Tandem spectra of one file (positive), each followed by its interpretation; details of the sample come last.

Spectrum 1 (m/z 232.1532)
> 25 %: 97.101 [C7H13+] / 101.023 [C4H5O3+] / 151.111 [C10H15O+] / 169.121 [C10H17O2+] / 179.106 [C11H15O2+] / 197.116 [C11H17O3+] | ≤ 25 %: 55.018 [C3H3O+] / 55.054 [C4H7+] / 81.070 / 85.028 [C4H5O2+] / 85.064 / 91.054 [C7H7+] / 93.069 [C7H9+] / 95.085 / 107.085 [C8H11+] / 108.088 / 109.100 [C8H13+] / 119.085 [C9H11+] / 133.101 [C10H13+] / 136.083 / 137.059 / 137.095 [C9H13O+] / 144.044 / 155.106 [C9H15O2+] / 161.095 [C11H13O+] / 168.109 / 183.065 / 189.110
Call: Composition C11H22NO4+; not identified further. Retention 4.6 min.

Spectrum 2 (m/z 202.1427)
> 25 %: 149.095 [C10H13O+] / 167.106 [C10H15O2+] | ≤ 25 %: 74.023 / 79.054 / 81.069 / 91.054 / 93.069 [C7H9+] / 99.044 / 101.059 / 105.069 [C8H9+] / 107.085 [C8H11+] / 109.064 [C7H9O+] / 121.101 [C9H13+] / 123.116 / 125.095 [C8H13O+] / 128.143 / 131.085 [C10H11+] / 139.111 / 143.106 [C8H15O2+] / 150.099 / 168.109 / 170.117 / 184.074 / 185.116 [C10H17O3+] / 202.141 [C10H20NO3+ precursor]
Call: Composition C10H20NO3+; not identified further. Likely class: Lactones. Retention 4.5 min.

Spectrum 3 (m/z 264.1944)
> 25 %: 91.054 [C7H7+] / 172.132 [C9H18NO2+] / 264.195 [C16H26NO2+ precursor] | ≤ 25 %: 58.065 [C3H8N+] / 69.070 [C5H9+] / 97.064 / 129.090 [C7H13O2+] / 190.049 / 204.065 / 204.102 / 218.117 / 232.096 / 232.131 / 232.151 / 246.110 / 246.146
Call: Likely formula C16H26NO2 ([M]+, ion C16H26NO2+). Retention 4.5 min.
Chance of each structure: COC(=O)CCCCC[N+](C)(C)Cc1ccccc1 as [M]+ (in silico), p=0.21; methyl 6-[benzyl(ethyl)amino]hexanoate, CCN(CCCCCC(=O)OC)Cc1ccccc1 as [M+H]+, p=0.09; not listed, p=0.70

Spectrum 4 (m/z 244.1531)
> 25 %: 99.044 [C5H7O2+] / 113.059 [C6H9O2+] / 163.111 [C11H15O+] / 191.106 [C12H15O2+] / 209.116 [C12H17O3+] / 227.126 [C12H19O4+] | ≤ 25 %: 57.033 / 71.049 [C4H7O+] / 85.064 / 91.054 [C7H7+] / 95.049 [C6H7O+] / 97.064 [C6H9O+] / 101.059 [C5H9O2+] / 107.085 [C8H11+] / 109.064 [C7H9O+] / 111.080 [C7H11O+] / 121.100 [C9H13+] / 123.080 [C8H11O+] / 135.080 [C9H11O+] / 145.101 [C11H13+] / 149.095 [C10H13O+] / 151.075 / 167.106 [C10H15O2+] / 169.085 [C9H13O3+] / 173.095 / 181.121 [C11H17O2+] / 212.126 [C11H18NO3+] / 227.090
Call: Composition C12H22NO4+; not identified further. Retention 4.6 min.

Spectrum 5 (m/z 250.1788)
> 25 %: 186.127 [C13H16N+] / 214.158 [C15H20N+] / 232.168 [C15H22NO+] / 250.178 [C15H24NO2+ precursor] | ≤ 25 %: 59.050 / 88.040 / 111.043 / 119.085 / 134.096 [C9H12N+] / 136.075 / 138.054 [C7H8NO2+] / 147.080 / 152.106 / 155.070 / 162.090 / 163.112 / 190.084 / 191.105 / 204.100 / 204.136 [C13H18NO+] / 205.084 / 206.116 [C12H16NO2+] / 208.132 / 218.080 / 218.116 / 232.095 / 232.133 / 233.114
Call: Likely formula C15H23NO2 ([M+H]+, ion C15H24NO2+). Retention 4.5 min.

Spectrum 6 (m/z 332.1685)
> 25 %: 109.064 [C7H9O+] / 113.059 [C6H9O2+] / 153.054 [C8H9O3+] / 153.090 [C9H13O2+] / 169.085 [C9H13O3+] / 181.085 [C10H13O3+] / 219.100 [C13H15O3+] / 247.095 [C14H15O4+] / 265.106 [C14H17O5+] / 279.121 [C15H19O5+] / 297.132 [C15H21O6+] / 315.142 [C15H23O7+] | ≤ 25 %: 72.081 / 99.043 [C5H7O2+] / 101.059 [C5H9O2+] / 111.044 [C6H7O2+] / 111.080 [C7H11O+] / 125.095 [C8H13O+] / 135.043 [C8H7O2+] / 149.059 [C9H9O2+] / 167.069 [C9H11O3+] / 171.101 [C9H15O3+] / 205.084 [C12H13O3+] / 237.111 [C13H17O4+] / 251.127 [C14H19O4+] / 269.136 / 297.168 / 314.209
Call: Likely formula C15H22O7 ([M+NH4]+, ion C15H26NO7+). Retention 4.7 min.

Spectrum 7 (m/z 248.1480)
> 25 %: 167.106 [C10H15O2+] / 195.101 [C11H15O3+] / 213.111 [C11H17O4+] | ≤ 25 %: 83.085 [C6H11+] / 95.085 [C7H11+] / 107.085 [C8H11+] / 111.043 [C6H7O2+] / 111.080 [C7H11O+] / 121.101 / 125.095 [C8H13O+] / 129.090 [C7H13O2+] / 135.080 [C9H11O+] / 139.111 [C9H15O+] / 141.090 / 149.095 [C10H13O+] / 153.090 [C9H13O2+] / 154.122 [C9H16NO+] / 157.122 [C9H17O2+] / 163.074 [C10H11O2+] / 177.090 [C11H13O2+] / 181.085 [C10H13O3+] / 185.116 [C10H17O3+] / 188.105 / 199.096 [C10H15O4+] / 216.120 / 230.079 / 230.115 / 231.122 [C11H19O5+]
Call: Composition C11H22NO5+; not identified further. Retention 4.6 min.

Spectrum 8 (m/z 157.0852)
> 25 %: 69.070 [C5H9+] / 79.054 [C6H7+] / 97.064 [C6H9O+] / 111.080 [C7H11O+] / 143.070 [C7H11O3+] | ≤ 25 %: 55.018 / 55.054 / 67.054 / 70.073 / 81.033 [C5H5O+] / 81.069 / 83.085 / 87.080 [C5H11O+] / 93.069 / 106.991 / 125.002 / 125.059 [C7H9O2+] / 129.069 / 129.090 / 139.075 / 142.077 / 157.085 [C8H13O3+ precursor]
Call: Composition C8H13O3+; not identified further. Retention 4.7 min.

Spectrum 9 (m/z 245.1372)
> 25 %: 97.101 [C7H13+] / 125.095 [C8H13O+] / 189.111 [C9H17O4+] / 227.126 [C12H19O4+] / 245.137 [C12H21O5+ precursor] | ≤ 25 %: 55.054 [C4H7+] / 57.034 [C3H5O+] / 67.054 [C5H7+] / 69.033 [C4H5O+] / 69.070 [C5H9+] / 79.054 [C6H7+] / 81.069 [C6H9+] / 83.085 [C6H11+] / 93.069 [C7H9+] / 107.049 [C7H7O+] / 107.085 [C8H11+] / 121.100 [C9H13+] / 135.043 / 135.080 [C9H11O+] / 147.116 [C11H15+] / 149.095 [C10H13O+] / 153.054 / 153.090 [C9H13O2+] / 167.069 [C9H11O3+] / 171.101 [C9H15O3+] / 177.090 [C11H13O2+] / 181.049 / 213.074
Call: Composition C12H21O5+; not identified further. Retention 4.6 min.

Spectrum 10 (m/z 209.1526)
> 25 %: 71.049 [C4H7O+] / 99.044 [C5H7O2+] / 123.080 [C8H11O+] / 133.101 [C10H13+] / 149.095 [C10H13O+] / 151.111 [C10H15O+] / 209.152 [C13H21O2+ precursor] | ≤ 25 %: 85.064 [C5H9O+] / 93.069 [C7H9+] / 95.085 [C7H11+] / 99.080 [C6H11O+] / 105.069 [C8H9+] / 107.085 [C8H11+] / 109.064 [C7H9O+] / 109.101 [C8H13+] / 111.080 [C7H11O+] / 119.085 [C9H11+] / 121.100 [C9H13+] / 131.085 [C10H11+] / 135.080 [C9H11O+] / 149.132 [C11H17+] / 163.111 [C11H15O+] / 164.106 / 167.142 [C11H19O+] / 173.132 [C13H17+] / 191.105 / 191.142 [C13H19O+] / 192.101
Call: Composition C13H21O2+; not identified further. Retention 4.6 min.

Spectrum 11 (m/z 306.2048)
> 25 %: 149.059 [C9H9O2+] / 206.117 [C12H16NO2+] / 306.205 [C18H28NO3+ precursor] | ≤ 25 %: 57.070 / 81.070 / 83.085 / 84.080 / 85.064 [C5H9O+] / 99.043 / 105.033 [C7H5O+] / 121.064 [C8H9O+] / 123.116 [C9H15+] / 166.085 [C9H12NO2+] / 184.169 / 193.085 / 211.095 / 229.105 / 232.133 / 243.121 / 246.111 / 250.142 [C14H20NO3+] / 260.128 / 271.116 / 274.107 / 288.087 / 288.124 / 288.159 / 288.195
Call: Likely formula C18H27NO3 ([M+H]+, ion C18H28NO3+). Likely class: Benzene and substituted derivatives. Retention 4.5 min.
Chance of each structure for C18H27NO3 [M+H]+: CC1(C)CC(O)CC(C)(C)N1CCOC(=O)c1ccccc1 (in silico), p=0.20; not listed, p=0.80

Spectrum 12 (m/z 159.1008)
> 25 %: 81.069 [C6H9+] | ≤ 25 %: 79.054 / 82.073 / 99.080 [C6H11O+] / 109.064 [C7H9O+] / 127.075 [C7H11O2+] / 145.085
Call: Likely formula C8H14O3 ([M+H]+, ion C8H15O3+). Retention 4.6 min.

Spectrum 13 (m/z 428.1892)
> 25 %: 287.127 [C17H19O4+] / 301.141 [C18H21O4+] / 315.122 [C18H19O5+] / 329.137 [C19H21O5+] / 333.131 [C18H21O6+] / 347.110 [C18H19O7+] / 347.148 [C19H23O6+] / 351.143 [C18H23O7+] / 357.131 [C20H21O6+] / 361.126 [C19H21O7+] / 365.118 / 365.160 / 375.142 [C20H23O7+] / 393.114 / 393.152 [C20H25O8+] / 411.167 / 428.190 [C20H30NO9+ precursor] | ≤ 25 %: 231.100 [C14H15O3+] / 241.121 / 245.116 [C15H17O3+] / 257.116 / 269.116 [C17H17O3+] / 273.111 / 319.115 [C17H19O6+] / 319.153 [C18H23O5+] / 333.094 / 375.103 / 379.140
Call: Likely formula C20H26O9 ([M+NH4]+, ion C20H30NO9+). Retention 4.5 min.

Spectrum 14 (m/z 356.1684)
> 25 %: 117.054 [C5H9O3+] / 261.111 [C15H17O4+] / 275.126 [C16H19O4+] / 293.137 [C16H21O5+] / 303.121 [C17H19O5+] / 321.131 [C17H21O6+] / 339.143 [C17H23O7+] | ≤ 25 %: 59.049 [C3H7O+] / 101.059 [C5H9O2+] / 215.106 [C14H15O2+] / 217.122 [C14H17O2+] / 219.100 [C13H15O3+] / 229.121 [C15H17O2+] / 231.136 [C15H19O2+] / 233.116 [C14H17O3+] / 247.132 [C15H19O3+] / 257.116 [C16H17O3+] / 279.121 [C15H19O5+] / 285.111 [C17H17O4+] / 293.101 [C15H17O6+] / 303.157 / 307.117 [C16H19O6+] / 321.095 / 321.168 / 324.141 / 338.120 / 338.162 / 339.105
Call: Likely formula C17H22O7 ([M+NH4]+, ion C17H26NO7+). Retention 4.5 min.

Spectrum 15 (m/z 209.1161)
> 25 %: 71.049 [C4H7O+] / 99.044 [C5H7O2+] / 123.080 [C8H11O+] / 149.095 [C10H13O+] / 151.111 [C10H15O+] / 209.116 [C12H17O3+ precursor] | ≤ 25 %: 85.064 [C5H9O+] / 93.069 [C7H9+] / 95.085 [C7H11+] / 99.080 [C6H11O+] / 107.085 [C8H11+] / 109.064 [C7H9O+] / 109.101 [C8H13+] / 111.080 [C7H11O+] / 119.085 [C9H11+] / 121.101 [C9H13+] / 131.085 [C10H11+] / 133.101 [C10H13+] / 135.080 [C9H11O+] / 149.132 / 163.074 [C10H11O2+] / 163.111 [C11H15O+] / 164.106 / 167.142 / 173.132 / 191.105 [C12H15O2+] / 191.142 / 192.101
Call: Composition C12H17O3+; not identified further. Retention 4.6 min.

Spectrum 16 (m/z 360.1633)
> 25 %: 72.080 / 219.100 [C13H15O3+] / 247.095 [C14H15O4+] / 265.106 [C14H17O5+] / 279.121 [C15H19O5+] / 293.100 [C15H17O6+] / 297.132 [C15H21O6+] / 307.116 [C16H19O6+] / 311.110 [C15H19O7+] / 325.126 [C16H21O7+] / 343.135 | ≤ 25 %: 83.049 [C5H7O+] / 86.096 / 109.065 [C7H9O+] / 123.080 [C8H11O+] / 146.117 / 169.085 [C9H13O3+] / 177.090 [C11H13O2+] / 187.108 / 191.106 [C12H15O2+] / 233.079 [C13H13O4+] / 233.116 [C14H17O3+] / 237.110 / 251.126 [C14H19O4+] / 261.111 [C15H17O4+] / 283.116 [C14H19O6+] / 307.152 / 325.162
Call: Composition C16H26NO8+; not identified further. Retention 4.5 min.

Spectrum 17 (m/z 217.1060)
> 25 %: 111.043 [C6H7O2+] / 155.069 [C8H11O3+] / 173.080 [C8H13O4+] / 217.105 [C10H17O5+ precursor] | ≤ 25 %: 55.054 [C4H7+] / 83.049 [C5H7O+] / 83.085 / 85.064 [C5H9O+] / 87.044 / 89.023 / 89.059 [C4H9O2+] / 99.043 [C5H7O2+] / 101.059 [C5H9O2+] / 111.080 / 113.059 / 125.059 / 127.075 [C7H11O2+] / 129.054 [C6H9O3+] / 139.075 [C8H11O2+] / 143.085 / 157.100 / 167.069 / 171.079 / 171.116 / 189.089 / 189.126 / 199.095 [C10H15O4+] / 199.130
Call: Composition C10H17O5+; not identified further. Possibly formed in the source. Retention 4.5 min.

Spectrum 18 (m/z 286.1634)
> 25 %: 165.090 [C10H13O2+] / 251.126 [C14H19O4+] / 269.137 [C14H21O5+] | ≤ 25 %: 95.085 / 101.059 [C5H9O2+] / 109.064 [C7H9O+] / 111.043 [C6H7O2+] / 113.059 / 119.085 / 121.100 [C9H13+] / 123.080 [C8H11O+] / 125.059 [C7H9O2+] / 135.116 [C10H15+] / 147.080 / 163.111 [C11H15O+] / 169.085 [C9H13O3+] / 181.122 / 187.111 [C13H15O+] / 191.069 / 191.106 / 205.121 [C13H17O2+] / 209.079 [C11H13O4+] / 215.106 [C14H15O2+] / 223.132 [C13H19O3+] / 233.116 [C14H17O3+] / 237.074 / 251.090 / 269.102
Call: Likely formula C14H20O5 ([M+NH4]+, ion C14H24NO5+). Retention 4.6 min.

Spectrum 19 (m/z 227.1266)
> 25 %: 91.054 [C7H7+] / 109.064 [C7H9O+] / 113.059 [C6H9O2+] / 145.100 [C11H13+] / 163.111 [C11H15O+] / 191.106 [C12H15O2+] / 209.116 [C12H17O3+] | ≤ 25 %: 57.033 [C3H5O+] / 85.064 [C5H9O+] / 93.069 [C7H9+] / 95.049 [C6H7O+] / 97.064 [C6H9O+] / 99.044 [C5H7O2+] / 105.069 [C8H9+] / 107.085 [C8H11+] / 109.101 [C8H13+] / 121.100 [C9H13+] / 123.043 [C7H7O2+] / 123.080 [C8H11O+] / 135.080 [C9H11O+] / 149.095 [C10H13O+] / 167.069 [C9H11O3+] / 167.106 [C10H15O2+] / 169.085 [C9H13O3+] / 173.095 [C12H13O+] / 177.090 [C11H13O2+] / 181.121 [C11H17O2+] / 227.125 [C12H19O4+ precursor]
Call: Composition C12H19O4+; not identified further. Retention 4.6 min.

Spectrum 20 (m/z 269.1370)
> 25 %: 165.090 [C10H13O2+] | ≤ 25 %: 95.085 [C7H11+] / 99.044 [C5H7O2+] / 101.059 [C5H9O2+] / 107.085 [C8H11+] / 109.064 [C7H9O+] / 111.043 [C6H7O2+] / 113.059 [C6H9O2+] / 119.085 [C9H11+] / 121.064 [C8H9O+] / 121.100 [C9H13+] / 123.080 [C8H11O+] / 125.059 [C7H9O2+] / 135.080 [C9H11O+] / 135.116 [C10H15+] / 147.080 [C10H11O+] / 163.074 [C10H11O2+] / 163.111 [C11H15O+] / 177.090 [C11H13O2+] / 187.111 [C13H15O+] / 191.069 [C11H11O3+] / 191.106 [C12H15O2+] / 205.121 [C13H17O2+] / 209.079 [C11H13O4+] / 223.130 / 233.116 [C14H17O3+] / 251.126 [C14H19O4+] / 269.135 [C14H21O5+ precursor]
Call: Composition C14H21O5+; not identified further. Retention 4.5 min.

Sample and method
Source given for the study: environmental samples
Sample metadata: material: algae extract 45% in marine DOM; extract: PPL solid-phase extraction; method: laboratory 30
Title: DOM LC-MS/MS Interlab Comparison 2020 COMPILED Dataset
